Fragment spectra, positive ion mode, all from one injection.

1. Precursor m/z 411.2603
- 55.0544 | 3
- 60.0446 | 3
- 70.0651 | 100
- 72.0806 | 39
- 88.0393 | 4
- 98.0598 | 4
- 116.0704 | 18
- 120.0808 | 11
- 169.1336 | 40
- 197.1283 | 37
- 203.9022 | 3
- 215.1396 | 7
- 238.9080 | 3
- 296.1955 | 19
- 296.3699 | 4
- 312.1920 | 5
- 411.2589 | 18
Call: Likely formula C20H34N4O5 ([M+H]+, ion C20H35N4O5+). Class: Polypeptides. Observed at 227 s.
Assigned peaks: 70.0651 C4H8N+ | 72.0806 C4H10N+ | 88.0393 C3H6NO2+ | 116.0704 C5H10NO2+ | 120.0808 C8H10N+ | 169.1336 C9H17N2O+ | 197.1283 C10H17N2O2+ | 215.1396 C10H19N2O3+ | 296.1955 C15H26N3O3+ | 312.1920 C15H26N3O4+ (C5H9NO lost) | 411.2589 C20H35N4O5+ (precursor)
Structure candidates for C20H34N4O5 [M+H]+, most likely first: CC(C)C(N)C(=O)N1CCCC1C(=O)NC(C(=O)N1CCCC1C(=O)O)C(C)C (in silico), p=0.21 | Pro-Val-Val-Pro, CC(C)C(NC(=O)C1CCCN1)C(=O)NC(C(=O)N1CCCC1C(=O)O)C(C)C, p=0.04 | something else, p=0.75

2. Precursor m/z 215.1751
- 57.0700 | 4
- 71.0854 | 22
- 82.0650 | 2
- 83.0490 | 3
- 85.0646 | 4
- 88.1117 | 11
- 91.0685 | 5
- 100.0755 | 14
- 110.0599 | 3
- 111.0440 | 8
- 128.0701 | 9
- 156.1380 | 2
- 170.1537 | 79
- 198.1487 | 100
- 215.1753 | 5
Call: Likely formula C11H22N2O2 ([M+H]+, ion C11H23N2O2+). Class: Fatty Acyls. Observed at 269 s.
Assigned peaks: 71.0854 C5H11+ | 85.0646 C5H9O+ | 88.1117 C5H14N+ | 100.0755 C5H10NO+ | 111.0440 C6H7O2+ | 128.0701 C6H10NO2+ (C5H13N lost) | 170.1537 C10H20NO+ (CH3NO lost) | 198.1487 C11H20NO2+ (NH3 lost) | 215.1753 C11H23N2O2+ (precursor)
Structure candidates for C11H22N2O2 [M+H]+, most likely first: N'-pentylhexanediamide, CCCCCNC(=O)CCCCC(N)=O, p=0.38 | CCC(C)CNC(=O)CCCCC(N)=O (in silico), p=0.07 | N'-(3-methylbutyl)hexanediamide, CC(C)CCNC(=O)CCCCC(N)=O, p=0.04 | something else, p=0.51

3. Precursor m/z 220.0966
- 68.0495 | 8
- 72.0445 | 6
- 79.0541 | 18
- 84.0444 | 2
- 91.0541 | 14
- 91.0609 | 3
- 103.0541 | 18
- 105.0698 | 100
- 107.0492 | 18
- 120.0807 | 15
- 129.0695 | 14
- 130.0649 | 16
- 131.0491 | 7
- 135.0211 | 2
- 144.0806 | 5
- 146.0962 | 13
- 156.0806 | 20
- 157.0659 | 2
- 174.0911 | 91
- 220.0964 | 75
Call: Composition C12H14NO3+; not identified further. Observed at 256 s.
Assigned peaks: 68.0495 C4H6N+ | 72.0445 C3H6NO+ | 79.0541 C6H7+ | 91.0541 C7H7+ | 103.0541 C8H7+ | 105.0698 C8H9+ | 107.0492 C7H7O+ | 120.0807 C8H10N+ | 129.0695 C10H9+ (C2H5NO3 lost) | 130.0649 C9H8N+ (C3H6O3 lost) | 131.0491 C9H7O+ (C3H7NO2 lost) | 144.0806 C10H10N+ (C2H4O3 lost) | 146.0962 C10H12N+ (C2H2O3 lost) | 156.0806 C11H10N+ (CH2O2 + H2O lost) | 174.0911 C11H12NO+ (CH2O2 lost) | 220.0964 C12H14NO3+ (precursor)

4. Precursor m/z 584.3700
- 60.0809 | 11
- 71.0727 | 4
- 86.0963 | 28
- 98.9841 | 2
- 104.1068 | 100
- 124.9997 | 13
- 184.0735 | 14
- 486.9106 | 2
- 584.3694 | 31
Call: Best ion formula, uncertain: C31H55NO7P+. Observed at 436 s.
Assigned peaks: 60.0809 C3H10N+ | 86.0963 C5H12N+ | 104.1068 C5H14NO+ | 124.9997 C2H6O4P+ | 184.0735 C5H15NO4P+ | 584.3694 C31H55NO7P+ (precursor)

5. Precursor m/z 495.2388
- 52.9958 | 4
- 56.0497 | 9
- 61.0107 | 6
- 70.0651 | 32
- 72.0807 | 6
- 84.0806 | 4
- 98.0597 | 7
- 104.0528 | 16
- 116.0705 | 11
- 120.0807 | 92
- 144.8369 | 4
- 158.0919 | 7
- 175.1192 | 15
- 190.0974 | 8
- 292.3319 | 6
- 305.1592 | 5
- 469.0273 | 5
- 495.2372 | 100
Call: Likely formula C22H34N6O5S ([M+H]+, ion C22H35N6O5S+). Observed at 245 s.
Assigned peaks: 56.0497 C3H6N+ | 61.0107 C2H5S+ | 70.0651 C4H8N+ | 72.0807 C4H10N+ | 84.0806 C5H10N+ | 98.0597 C5H8NO+ | 104.0528 C4H10NS+ | 116.0705 C5H10NO2+ | 120.0807 C8H10N+ | 158.0919 C6H12N3O2+ | 175.1192 C6H15N4O2+ | 190.0974 C10H12N3O+ | 305.1592 C15H21N4O3+ | 495.2372 C22H35N6O5S+ (precursor)
Structure candidates for C22H34N6O5S [M+H]+, most likely first: CSCCC(NC(C)=O)C(=O)NC(Cc1ccccc1)C(=O)NC(CCCNC(=N)N)C(=O)O (in silico), p=0.17 | something else, p=0.83

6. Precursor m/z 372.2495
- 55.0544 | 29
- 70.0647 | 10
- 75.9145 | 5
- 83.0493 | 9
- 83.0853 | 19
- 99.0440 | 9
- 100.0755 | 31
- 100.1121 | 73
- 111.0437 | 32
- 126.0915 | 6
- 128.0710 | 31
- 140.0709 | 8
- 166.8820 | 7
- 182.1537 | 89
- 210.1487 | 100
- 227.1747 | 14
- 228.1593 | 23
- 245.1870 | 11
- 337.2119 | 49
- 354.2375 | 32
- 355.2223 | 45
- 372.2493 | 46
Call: Likely formula C18H33N3O5 ([M+H]+, ion C18H34N3O5+). Class: Fatty Acyls. Observed at 231 s.
Assigned peaks: 55.0544 C4H7+ | 70.0647 C4H8N+ | 83.0493 C5H7O+ | 83.0853 C6H11+ | 99.0440 C5H7O2+ | 100.0755 C5H10NO+ | 100.1121 C6H14N+ | 111.0437 C6H7O2+ | 126.0915 C7H12NO+ | 128.0710 C6H10NO2+ | 140.0709 C7H10NO2+ | 182.1537 C11H20NO+ | 210.1487 C12H20NO2+ | 227.1747 C12H23N2O2+ | 228.1593 C12H22NO3+ | 337.2119 C18H29N2O4+ (H2O + NH3 lost) | 354.2375 C18H32N3O4+ (H2O lost) | 355.2223 C18H31N2O5+ (NH3 lost) | 372.2493 C18H34N3O5+ (precursor)

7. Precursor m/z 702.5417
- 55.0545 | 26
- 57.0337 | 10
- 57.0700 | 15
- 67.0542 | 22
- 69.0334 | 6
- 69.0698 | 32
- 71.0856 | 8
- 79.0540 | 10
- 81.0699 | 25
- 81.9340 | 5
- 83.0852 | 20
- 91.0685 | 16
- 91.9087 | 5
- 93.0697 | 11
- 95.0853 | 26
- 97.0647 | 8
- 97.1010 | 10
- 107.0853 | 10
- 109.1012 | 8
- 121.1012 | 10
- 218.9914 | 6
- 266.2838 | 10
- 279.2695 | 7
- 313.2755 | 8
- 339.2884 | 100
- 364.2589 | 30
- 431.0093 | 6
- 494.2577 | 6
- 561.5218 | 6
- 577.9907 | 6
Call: [M+H]+ of PE O-34:2, C39H76NO7P. Observed at 566 s.
Assigned peaks: 55.0545 C4H7+ | 57.0337 C3H5O+ | 57.0700 C4H9+ | 67.0542 C5H7+ | 69.0334 C4H5O+ | 69.0698 C5H9+ | 71.0856 C5H11+ | 79.0540 C6H7+ | 81.0699 C6H9+ | 83.0852 C6H11+ | 93.0697 C7H9+ | 95.0853 C7H11+ | 97.0647 C6H9O+ | 97.1010 C7H13+ | 107.0853 C8H11+ | 109.1012 C8H13+ | 121.1012 C9H13+ | 266.2838 C18H36N+ | 339.2884 C21H39O3+ | 561.5218 C37H69O3+

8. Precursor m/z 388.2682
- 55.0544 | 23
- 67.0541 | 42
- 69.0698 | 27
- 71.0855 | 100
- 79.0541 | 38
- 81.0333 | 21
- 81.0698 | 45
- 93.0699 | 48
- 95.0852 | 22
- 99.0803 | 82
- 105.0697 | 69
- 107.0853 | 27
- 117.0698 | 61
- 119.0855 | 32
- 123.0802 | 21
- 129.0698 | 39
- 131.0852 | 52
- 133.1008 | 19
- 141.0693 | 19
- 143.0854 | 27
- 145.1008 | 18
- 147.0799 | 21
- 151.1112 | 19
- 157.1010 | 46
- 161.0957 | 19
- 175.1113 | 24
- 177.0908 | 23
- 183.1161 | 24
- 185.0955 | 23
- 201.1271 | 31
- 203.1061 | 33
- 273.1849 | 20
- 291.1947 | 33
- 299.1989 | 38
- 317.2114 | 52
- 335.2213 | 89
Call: Likely formula C20H34O6 ([M+NH4]+, ion C20H38NO6+). Class: Fatty Acyls. Observed at 324 s.
Assigned peaks: 55.0544 C4H7+ | 67.0541 C5H7+ | 69.0698 C5H9+ | 71.0855 C5H11+ | 79.0541 C6H7+ | 81.0333 C5H5O+ | 81.0698 C6H9+ | 93.0699 C7H9+ | 95.0852 C7H11+ | 99.0803 C6H11O+ | 105.0697 C8H9+ | 107.0853 C8H11+ | 117.0698 C9H9+ | 119.0855 C9H11+ | 123.0802 C8H11O+ | 129.0698 C10H9+ | 131.0852 C10H11+ | 133.1008 C10H13+ | 141.0693 C11H9+ | 143.0854 C11H11+ | 145.1008 C11H13+ | 147.0799 C10H11O+ | 151.1112 C10H15O+ | 157.1010 C12H13+ | 161.0957 C11H13O+ | 175.1113 C12H15O+ | 177.0908 C11H13O2+ | 183.1161 C14H15+ | 185.0955 C13H13O+ | 201.1271 C14H17O+ | 203.1061 C13H15O2+ | 273.1849 C18H25O2+ | 291.1947 C18H27O3+ (C2H11NO3 lost) | 317.2114 C20H29O3+ (H9NO3 lost) | 335.2213 C20H31O4+ (2 H2O + NH3 lost)
Structure candidates for C20H34O6 [M+NH4]+, most likely first: CCCCCC(=O)CCC1OC(O)CC(O)C1CC=CCCCC(=O)O, p=0.15 | CCCCCC1OC(C(O)C=CC(O)CC=CCCCC(=O)O)CC1O, p=0.05 | CCCCCC(O)C1CC(O)C(C=CC(O)CC=CCCCC(=O)O)O1, p=0.04 | something else, p=0.76

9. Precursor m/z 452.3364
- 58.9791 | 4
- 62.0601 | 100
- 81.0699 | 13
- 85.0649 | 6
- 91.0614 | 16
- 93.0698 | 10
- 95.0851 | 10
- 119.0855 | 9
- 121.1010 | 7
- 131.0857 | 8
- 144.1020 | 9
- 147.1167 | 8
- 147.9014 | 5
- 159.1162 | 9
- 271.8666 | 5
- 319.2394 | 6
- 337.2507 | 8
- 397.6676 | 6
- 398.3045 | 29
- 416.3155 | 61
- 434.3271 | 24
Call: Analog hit: Val-gMCA | CC(C)C(NC(=O)CCC(C)C1CCC2C3C(O)C(O)C4CC(O)CCC4(C)C3CCC12C)C(=O)O | [M+H]+ | delta -56.0262 | -C3H4O. (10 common, 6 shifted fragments) So [M+H]+ of C26H45NO5. The scaffold is a hypothesis. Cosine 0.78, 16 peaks. Observed at 314 s.
Assigned peaks: 62.0601 C2H8NO+ | 81.0699 C6H9+ | 85.0649 C5H9O+ | 93.0698 C7H9+ | 95.0851 C7H11+ | 119.0855 C9H11+ | 121.1010 C9H13+ | 131.0857 C10H11+ | 144.1020 C7H14NO2+ | 147.1167 C11H15+ | 159.1162 C12H15+ | 398.3045 C26H40NO2+ (3 H2O lost) | 416.3155 C26H42NO3+ (2 H2O lost) | 434.3271 C26H44NO4+ (H2O lost)

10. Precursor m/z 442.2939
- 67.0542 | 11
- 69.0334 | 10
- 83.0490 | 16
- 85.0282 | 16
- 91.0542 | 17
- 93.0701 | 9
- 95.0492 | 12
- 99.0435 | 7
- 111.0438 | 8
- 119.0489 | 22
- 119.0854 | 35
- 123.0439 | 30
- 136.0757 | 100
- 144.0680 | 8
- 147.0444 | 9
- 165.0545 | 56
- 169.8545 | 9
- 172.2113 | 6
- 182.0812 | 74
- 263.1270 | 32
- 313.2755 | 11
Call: [M+H]+ of C27H39NO4. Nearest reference: FA 18:3 amide of tyrosine; the fit is partial. Double-bond position and branching are not determined. Belongs to N-acyl amide. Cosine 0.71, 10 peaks. Observed at 462 s.
Assigned peaks: 91.0542 C7H7+ | 93.0701 C7H9+ | 95.0492 C6H7O+ | 119.0489 C8H7O+ | 119.0854 C9H11+ | 123.0439 C7H7O2+ | 136.0757 C8H10NO+ | 147.0444 C9H7O2+ | 165.0545 C9H9O3+ | 182.0812 C9H12NO3+

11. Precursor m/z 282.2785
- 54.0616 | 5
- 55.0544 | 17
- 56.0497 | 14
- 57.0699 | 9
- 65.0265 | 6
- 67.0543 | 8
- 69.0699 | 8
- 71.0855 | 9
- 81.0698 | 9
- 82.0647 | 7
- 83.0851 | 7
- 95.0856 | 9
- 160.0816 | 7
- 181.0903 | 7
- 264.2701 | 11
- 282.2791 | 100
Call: Composition C18H36NO+; not identified further. Observed at 404 s.
Assigned peaks: 55.0544 C4H7+ | 56.0497 C3H6N+ | 57.0699 C4H9+ | 67.0543 C5H7+ | 69.0699 C5H9+ | 71.0855 C5H11+ | 81.0698 C6H9+ | 82.0647 C5H8N+ | 83.0851 C6H11+ | 95.0856 C7H11+ | 282.2791 C18H36NO+ (precursor)
Structure candidates for C18H35NO [M+H]+, most likely first: 1-piperidin-4-yltridecan-1-one, CCCCCCCCCCCCC(=O)C1CCNCC1, p=0.11 | something else, p=0.89

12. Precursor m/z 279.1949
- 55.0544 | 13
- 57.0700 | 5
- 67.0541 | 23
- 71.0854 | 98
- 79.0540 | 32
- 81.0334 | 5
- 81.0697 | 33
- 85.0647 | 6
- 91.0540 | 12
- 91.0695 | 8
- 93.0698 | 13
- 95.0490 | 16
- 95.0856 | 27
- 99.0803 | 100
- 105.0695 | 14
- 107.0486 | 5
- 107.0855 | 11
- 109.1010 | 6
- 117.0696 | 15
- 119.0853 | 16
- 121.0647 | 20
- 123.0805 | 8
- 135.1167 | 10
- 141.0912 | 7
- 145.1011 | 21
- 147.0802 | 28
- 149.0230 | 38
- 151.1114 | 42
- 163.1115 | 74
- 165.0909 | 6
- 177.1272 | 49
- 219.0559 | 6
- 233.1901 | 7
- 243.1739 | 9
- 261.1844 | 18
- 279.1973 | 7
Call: Composition C17H27O3+; not identified further. Observed at 419 s.
Assigned peaks: 55.0544 C4H7+ | 57.0700 C4H9+ | 67.0541 C5H7+ | 71.0854 C5H11+ | 79.0540 C6H7+ | 81.0334 C5H5O+ | 81.0697 C6H9+ | 85.0647 C5H9O+ | 91.0540 C7H7+ | 93.0698 C7H9+ | 95.0490 C6H7O+ | 95.0856 C7H11+ | 99.0803 C6H11O+ | 105.0695 C8H9+ | 107.0486 C7H7O+ | 107.0855 C8H11+ | 109.1010 C8H13+ | 117.0696 C9H9+ | 119.0853 C9H11+ | 121.0647 C8H9O+ | 123.0805 C8H11O+ | 135.1167 C10H15+ | 141.0912 C8H13O2+ | 145.1011 C11H13+ | 147.0802 C10H11O+ | 151.1114 C10H15O+ | 163.1115 C11H15O+ | 165.0909 C10H13O2+ | 177.1272 C12H17O+ | 233.1901 C16H25O+ (CH2O2 lost) | 243.1739 C17H23O+ (2 H2O lost) | 261.1844 C17H25O2+ (H2O lost) | 279.1973 C17H27O3+ (precursor)

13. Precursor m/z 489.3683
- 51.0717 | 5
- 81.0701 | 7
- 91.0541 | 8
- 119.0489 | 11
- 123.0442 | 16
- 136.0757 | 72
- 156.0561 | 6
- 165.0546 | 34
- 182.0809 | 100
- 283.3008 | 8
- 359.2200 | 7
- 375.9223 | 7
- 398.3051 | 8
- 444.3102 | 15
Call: Composition C29H49N2O4+; not identified further. Class: Carboxylic acids and derivatives. Observed at 481 s.
Assigned peaks: 81.0701 C6H9+ | 91.0541 C7H7+ | 119.0489 C8H7O+ | 123.0442 C7H7O2+ | 136.0757 C8H10NO+ | 165.0546 C9H9O3+ | 182.0809 C9H12NO3+ | 359.2200 C22H31O4+ | 398.3051 C26H40NO2+ (C3H9NO2 lost) | 444.3102 C27H42NO4+ (C2H7N lost)

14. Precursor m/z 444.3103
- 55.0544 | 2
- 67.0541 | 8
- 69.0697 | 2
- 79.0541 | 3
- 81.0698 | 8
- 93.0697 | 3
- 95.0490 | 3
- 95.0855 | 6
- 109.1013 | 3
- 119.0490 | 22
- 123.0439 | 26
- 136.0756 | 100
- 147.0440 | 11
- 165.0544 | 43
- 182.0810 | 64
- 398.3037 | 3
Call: Composition C27H42NO4+; not identified further. Class: Carboxylic acids and derivatives. Observed at 480 s.
Assigned peaks: 67.0541 C5H7+ | 81.0698 C6H9+ | 95.0855 C7H11+ | 119.0490 C8H7O+ | 123.0439 C7H7O2+ | 136.0756 C8H10NO+ | 147.0440 C9H7O2+ | 165.0544 C9H9O3+ | 182.0810 C9H12NO3+

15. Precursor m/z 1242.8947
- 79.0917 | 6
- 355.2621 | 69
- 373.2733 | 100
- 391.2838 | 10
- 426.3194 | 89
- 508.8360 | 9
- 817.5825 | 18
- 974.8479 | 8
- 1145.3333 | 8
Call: No confident match or formula. Observed at 371 s.

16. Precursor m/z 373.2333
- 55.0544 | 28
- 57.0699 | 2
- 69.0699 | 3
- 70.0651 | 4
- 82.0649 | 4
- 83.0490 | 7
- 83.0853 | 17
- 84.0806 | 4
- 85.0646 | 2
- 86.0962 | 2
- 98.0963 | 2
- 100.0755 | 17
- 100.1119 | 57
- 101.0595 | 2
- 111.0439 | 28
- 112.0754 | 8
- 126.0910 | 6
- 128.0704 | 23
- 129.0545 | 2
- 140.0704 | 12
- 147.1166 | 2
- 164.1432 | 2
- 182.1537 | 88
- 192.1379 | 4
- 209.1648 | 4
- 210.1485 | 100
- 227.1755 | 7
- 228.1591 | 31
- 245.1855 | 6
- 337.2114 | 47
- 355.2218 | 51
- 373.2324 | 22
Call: Composition C18H33N2O6+; not identified further. Observed at 247 s.
Assigned peaks: 55.0544 C4H7+ | 70.0651 C4H8N+ | 82.0649 C5H8N+ | 83.0490 C5H7O+ | 83.0853 C6H11+ | 100.0755 C5H10NO+ | 100.1119 C6H14N+ | 111.0439 C6H7O2+ | 112.0754 C6H10NO+ | 126.0910 C7H12NO+ | 128.0704 C6H10NO2+ | 140.0704 C7H10NO2+ | 182.1537 C11H20NO+ | 210.1485 C12H20NO2+ | 227.1755 C12H23N2O2+ | 228.1591 C12H22NO3+ | 245.1855 C12H25N2O3+ | 337.2114 C18H29N2O4+ (2 H2O lost) | 355.2218 C18H31N2O5+ (H2O lost) | 373.2324 C18H33N2O6+ (precursor)

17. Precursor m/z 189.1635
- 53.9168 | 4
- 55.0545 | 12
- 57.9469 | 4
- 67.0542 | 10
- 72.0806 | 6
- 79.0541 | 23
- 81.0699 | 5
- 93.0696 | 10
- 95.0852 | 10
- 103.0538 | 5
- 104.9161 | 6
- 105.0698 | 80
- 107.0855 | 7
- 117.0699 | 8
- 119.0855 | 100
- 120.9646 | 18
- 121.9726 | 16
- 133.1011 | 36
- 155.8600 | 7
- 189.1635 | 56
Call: Composition C14H21+; not identified further. Observed at 319 s.
Assigned peaks: 55.0545 C4H7+ | 67.0542 C5H7+ | 79.0541 C6H7+ | 81.0699 C6H9+ | 93.0696 C7H9+ (C7H12 lost) | 95.0852 C7H11+ (C7H10 lost) | 103.0538 C8H7+ (C6H14 lost) | 105.0698 C8H9+ (C6H12 lost) | 107.0855 C8H11+ (C6H10 lost) | 117.0699 C9H9+ (C5H12 lost) | 119.0855 C9H11+ (C5H10 lost) | 133.1011 C10H13+ (C4H8 lost) | 189.1635 C14H21+ (precursor)

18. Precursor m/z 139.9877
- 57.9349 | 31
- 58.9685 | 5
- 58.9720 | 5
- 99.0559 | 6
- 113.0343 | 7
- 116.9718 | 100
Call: No confident match or formula. Observed at 352 s.

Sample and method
Source: Mus musculus
MS platform: Q Exactive
Preparation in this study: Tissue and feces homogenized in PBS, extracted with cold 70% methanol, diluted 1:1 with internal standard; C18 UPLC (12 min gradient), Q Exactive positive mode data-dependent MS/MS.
Material: jejunum
Extract: 70% methanol
Genotype: wild type
Project: BAAT knockout mouse metabolome
